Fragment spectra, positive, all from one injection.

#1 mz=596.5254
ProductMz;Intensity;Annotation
561.490;100;C36H65O4+ (loss of H2O + NH3)
596.527;52;C36H70NO5+ (precursor)
325.275;47;C20H37O3+
311.259;45;C19H35O3+
339.290;31;C21H39O3+
299.258;15;C18H35O3+
297.243;13;C18H33O3+
337.274;9;C21H37O3+
579.499;9;C36H67O5+ (loss of NH3)
What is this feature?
[M+NH4]+ of DG 33:2, C36H66O5 (rule-based lipid annotation). tR 7.3 min.

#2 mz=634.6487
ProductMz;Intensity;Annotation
634.649;100;C42H84NO2+ (precursor)
616.638;29;C42H82NO+ (loss of H2O)
266.284;13;C18H36N+
268.300;7;C18H38N+
368.388;5;C24H50NO+
284.295;2;C18H38NO+
265.271;2;
Identity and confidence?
The ion is C42H84NO2+. tR 9.0 min.

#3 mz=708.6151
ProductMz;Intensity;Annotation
409.332;100;C25H45O4+
708.617;68;C43H82NO6+ (precursor)
603.535;60;C39H71O4+
59.063;14;
381.301;5;C23H41O4+
632.634;5;
691.591;4;C43H79O6+ (loss of NH3)
437.362;4;C27H49O4+
Best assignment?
Ion C43H82NO6+, likely [M+NH4]+ of C43H78O6; structure open. tR 8.9 min.

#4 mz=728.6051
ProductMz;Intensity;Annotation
710.595;100;C42H80NO7+ (loss of H2O)
548.539;53;C36H70NO2+
728.599;53;C42H82NO8+ (precursor)
264.267;31;C18H34N+
530.529;13;C36H68NO+
566.550;6;C36H72NO3+
236.236;5;
Which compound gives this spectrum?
Fragments are those of a hexosylceramide. Mass fits HexCer 18:1;O2/18:0, C42H81NO8, as [M+H]+. tR 6.8 min.

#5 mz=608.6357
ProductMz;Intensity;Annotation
608.634;100;C40H82NO2+ (precursor)
590.623;29;C40H80NO+ (loss of H2O)
268.298;24;C18H38N+
340.356;8;C22H46NO+
286.311;4;C18H40NO+
What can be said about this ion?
Ion C40H82NO2+, likely [M+H]+ of C40H81NO2; structure open. tR 8.9 min.
Structure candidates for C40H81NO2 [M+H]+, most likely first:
  N-[(2S,3R)-3-hydroxyoctadecan-2-yl]docosanamide, CCCCCCCCCCCCCCCCCCCCCC(=O)NC(C)C(O)CCCCCCCCCCCCCCC (0.30)
  CCCCCCCCCCCCCCCCCCCCCC(=O)NC(CO)CCCCCCCCCCCCCCCC (in silico) (0.05)
  not listed (0.65)

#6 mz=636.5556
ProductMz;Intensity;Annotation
313.274;100;C19H37O3+
601.519;86;C39H69O4+ (loss of H2O + NH3)
339.290;41;C21H39O3+
636.556;36;C39H74NO5+ (precursor)
619.530;22;C39H71O5+ (loss of NH3)
363.290;20;C23H39O3+
337.275;14;C21H37O3+
289.253;13;C20H33O+
271.242;8;C20H31+
311.258;4;C19H35O3+
365.305;4;C23H41O3+
Annotation?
[M+NH4]+ of DG 36:3, C39H70O5 (rule-based lipid annotation). tR 7.8 min.

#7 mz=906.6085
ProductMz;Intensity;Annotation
629.550;100;C41H73O4+
889.576;14;C47H86O13P+ (loss of NH3)
Best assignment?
Level 3: PI 38:3 | C47H85O13P | [M+NH4]+. tR 6.3 min.

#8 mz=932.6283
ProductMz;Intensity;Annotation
655.566;100;C43H75O4+
932.625;16;C49H91NO13P+ (precursor)
915.595;14;C49H88O13P+ (loss of NH3)
What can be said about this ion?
Ion C49H91NO13P+, likely [M+NH4]+ of C49H87O13P; structure open. tR 6.4 min.

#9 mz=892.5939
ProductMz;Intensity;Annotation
615.533;100;C40H71O4+
892.595;15;C46H87NO13P+ (precursor)
875.571;14;
834.588;9;C44H85NO11P+ (loss of C2H2O2)
Annotation?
Fragments are those of a phosphatidylinositol. Mass fits PI 37:3, C46H83O13P, as [M+NH4]+. Only the total of carbons and double bonds is known. tR 6.2 min.

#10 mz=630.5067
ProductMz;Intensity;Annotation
285.242;100;C17H33O3+
595.477;32;
613.488;31;
385.275;27;C25H37O3+
311.239;18;
309.241;12;C19H33O3+
313.272;11;
293.230;9;
361.268;6;
133.099;4;
269.220;4;
Which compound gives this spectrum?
Head-group and chain ions give diacylglycerol: DG 14:0_22:6, C39H64O5, [M+NH4]+. tR 6.9 min.

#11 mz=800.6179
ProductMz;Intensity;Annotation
659.597;100;C43H79O4+
184.073;11;C5H15NO4P+
What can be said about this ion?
The ion is C45H87NO8P+. Class: Glycerophospholipids. tR 7.9 min.

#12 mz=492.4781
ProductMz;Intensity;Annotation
492.480;100;C32H62NO2+ (precursor)
236.238;45;C16H30N+
264.269;23;C18H34N+
474.473;7;
254.246;5;C16H32NO+
224.239;5;C15H30N+
462.468;4;C31H60NO+ (loss of CH2O)
282.278;4;C18H36NO+
252.272;2;
Best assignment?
The ion is C32H62NO2+. Class: Sphingolipids. tR 6.2 min.

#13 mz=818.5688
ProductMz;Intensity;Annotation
677.551;100;C45H73O4+
818.572;83;C47H81NO8P+ (precursor)
760.586;10;
What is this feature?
The ion is C47H81NO8P+. tR 6.9 min.

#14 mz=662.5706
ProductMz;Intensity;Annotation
627.536;100;C41H71O4+ (loss of H2O + NH3)
662.572;88;C41H76NO5+ (precursor)
645.546;83;C41H73O5+ (loss of NH3)
339.290;76;C21H39O3+
363.290;59;C23H39O3+
311.259;28;C19H35O3+
391.321;21;C25H43O3+
289.253;15;C20H33O+
365.305;14;C23H41O3+
337.275;12;C21H37O3+
271.242;8;C20H31+
317.284;5;C22H37O+
What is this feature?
diacylglycerol; DG 38:4; C41H72O5; [M+NH4]+. tR 7.8 min.

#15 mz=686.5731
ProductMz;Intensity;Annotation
686.571;100;C43H76NO5+ (precursor)
339.289;82;C21H39O3+
669.543;34;C43H73O5+ (loss of NH3)
651.534;17;C43H71O4+ (loss of H2O + NH3)
313.259;14;
387.288;14;C25H39O3+
365.306;9;C23H41O3+
295.241;4;C22H31+
363.286;4;
Which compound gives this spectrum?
Level 3: DG 18:1_22:5 | C43H72O5 | [M+NH4]+. tR 7.8 min.

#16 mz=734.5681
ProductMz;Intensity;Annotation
734.570;100;C40H81NO8P+ (precursor)
593.551;70;C38H73O4+
184.072;13;C9H12O4+•
Best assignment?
The ion is C40H81NO8P+. tR 7.5 min.

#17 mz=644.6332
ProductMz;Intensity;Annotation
644.631;100;C43H82NO2+ (precursor)
278.283;23;C19H36N+
626.623;8;C43H80NO+ (loss of H2O)
264.268;8;C18H34N+
296.294;4;C19H38NO+
266.282;2;
614.625;1;C42H80NO+ (loss of CH2O)
282.276;1;
Annotation?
The ion is C43H82NO2+. tR 8.6 min.

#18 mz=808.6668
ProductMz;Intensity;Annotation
790.655;100;C48H88NO7+ (loss of H2O)
808.659;51;C48H90NO8+ (precursor)
628.603;49;C42H78NO2+
262.252;19;C18H32N+
610.593;14;C42H76NO+
749.508;9;
625.518;7;
646.611;7;
What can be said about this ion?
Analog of HexCer 42:2;O2; mass difference -2.0157, -H2. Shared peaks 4, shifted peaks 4. That gives C48H89NO8 ([M+H]+). The link is tentative. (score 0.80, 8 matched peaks). tR 7.5 min.

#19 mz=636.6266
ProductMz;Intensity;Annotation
618.618;100;C41H80NO2+ (loss of H2O)
264.269;33;C18H34N+
636.630;29;C41H82NO3+ (precursor)
250.253;25;C17H32N+
600.608;16;C41H78NO+ (loss of 2 H2O)
282.279;5;C18H36NO+
588.605;4;C40H78NO+ (loss of CH4O2)
268.263;4;C17H34NO+
What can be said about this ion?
Cer 41:1;O2, C41H81NO3, [M+H]+; ceramide by its class-specific fragments. tR 8.7 min.

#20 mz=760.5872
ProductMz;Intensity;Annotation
619.566;100;C40H75O4+
760.586;99;C42H83NO8P+ (precursor)
184.073;16;C5H15NO4P+
Best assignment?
The ion is C42H83NO8P+. tR 7.5 min.

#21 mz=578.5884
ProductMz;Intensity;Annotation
578.585;100;C38H76NO2+ (precursor)
560.580;27;C38H74NO+ (loss of H2O)
266.284;24;C18H36N+
312.326;9;C20H42NO+
284.293;4;C18H38NO+
561.484;2;
268.302;2;
Which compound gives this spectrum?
The ion is C38H76NO2+. tR 8.1 min.

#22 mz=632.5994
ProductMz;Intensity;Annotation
265.272;100;
264.268;75;C18H34N+
614.616;45;
266.276;35;
283.282;15;
602.609;11;
282.279;11;C18H36NO+
253.269;9;
252.268;6;C17H34N+
284.289;6;
254.273;4;
Annotation?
Head-group and chain ions give ceramide: Cer 18:1;O2/23:2, C41H77NO3, [M+H]+. tR 8.4 min.

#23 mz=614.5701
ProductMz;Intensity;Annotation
579.535;100;C37H71O4+ (loss of H2O + NH3)
614.571;39;C37H76NO5+ (precursor)
313.272;36;C19H37O3+
341.304;36;C21H41O3+
327.288;20;C20H39O3+
597.554;5;
What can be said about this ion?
Level 3: DG 34:0 | C37H72O5 | [M+NH4]+. tR 8.3 min.

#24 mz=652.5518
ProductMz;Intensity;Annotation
652.554;100;C39H74NO6+ (precursor)
381.301;49;C23H41O4+
353.268;29;C21H37O4+
575.502;20;C37H67O4+ (loss of C2H7NO2)
617.540;8;C39H71NO4+•
355.286;5;C21H39O4+
634.621;5;
635.542;5;
328.294;4;
379.283;3;C23H39O4+
547.470;3;C35H63O4+
327.289;3;C20H39O3+
237.221;2;C16H29O+
What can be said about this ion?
Ion C39H74NO6+, likely [M+NH4]+ of C39H70O6; structure open. tR 8.0 min.

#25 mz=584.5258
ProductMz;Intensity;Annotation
313.273;100;C19H37O3+
549.487;84;C35H65O4+ (loss of H2O + NH3)
311.258;56;C19H35O3+
584.525;16;C35H70NO5+ (precursor)
567.499;9;C35H67O5+ (loss of NH3)
285.243;7;C17H33O3+
339.290;6;C21H39O3+
Identity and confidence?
Lipid: DG 16:0_16:1 (C35H66O5, [M+NH4]+). tR 7.5 min.

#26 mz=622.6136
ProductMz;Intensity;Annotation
604.603;100;C40H78NO2+ (loss of H2O)
264.269;55;C18H34N+
622.615;28;C40H80NO3+ (precursor)
586.594;17;C40H76NO+ (loss of 2 H2O)
282.280;11;C18H36NO+
252.268;7;C17H34N+
574.595;5;
What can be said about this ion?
Fragments are those of a ceramide. Mass fits Cer 18:1;O2/22:0, C40H79NO3, as [M+H]+. tR 8.4 min.

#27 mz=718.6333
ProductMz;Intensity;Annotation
683.597;100;C45H79O4+ (loss of H2O + NH3)
718.632;94;C45H84NO5+ (precursor)
701.607;69;C45H81O5+ (loss of NH3)
339.289;27;C21H39O3+
419.351;26;C27H47O3+
313.273;14;C19H37O3+
445.366;11;C29H49O3+
367.318;10;
345.314;6;C24H41O+
391.320;6;C25H43O3+
Identity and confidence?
DG 42:4, C45H80O5, [M+NH4]+; diacylglycerol by its class-specific fragments. tR 8.7 min.

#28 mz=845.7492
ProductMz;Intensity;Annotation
845.742;100;C49H102N2O6P+ (precursor)
184.072;12;
827.721;3;
660.601;2;
704.663;1;
573.478;1;C32H66N2O4P+
547.475;1;
841.687;1;
843.074;1;
660.572;1;C38H79NO5P+
704.632;1;C41H87NO5P+
Annotation?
[M+H]+ of SM 44:0;O2, C49H101N2O6P (rule-based lipid annotation). tR 8.8 min.

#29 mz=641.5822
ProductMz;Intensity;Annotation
606.545;100;C38H72NO4+ (loss of H2O + NH3)
641.580;39;C38H77N2O5+ (precursor)
341.297;32;C23H37N2+
340.293;29;
342.299;17;C20H40NO3+
339.289;11;C21H39O3+
624.555;9;C38H74NO5+ (loss of NH3)
605.541;7;
604.539;7;
Annotation?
The ion is C38H77N2O5+. This ion alone may not settle the call. tR 8.1 min.

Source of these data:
Sample: run type: pooled QC; method: positive mode QTOF lipidomics
Data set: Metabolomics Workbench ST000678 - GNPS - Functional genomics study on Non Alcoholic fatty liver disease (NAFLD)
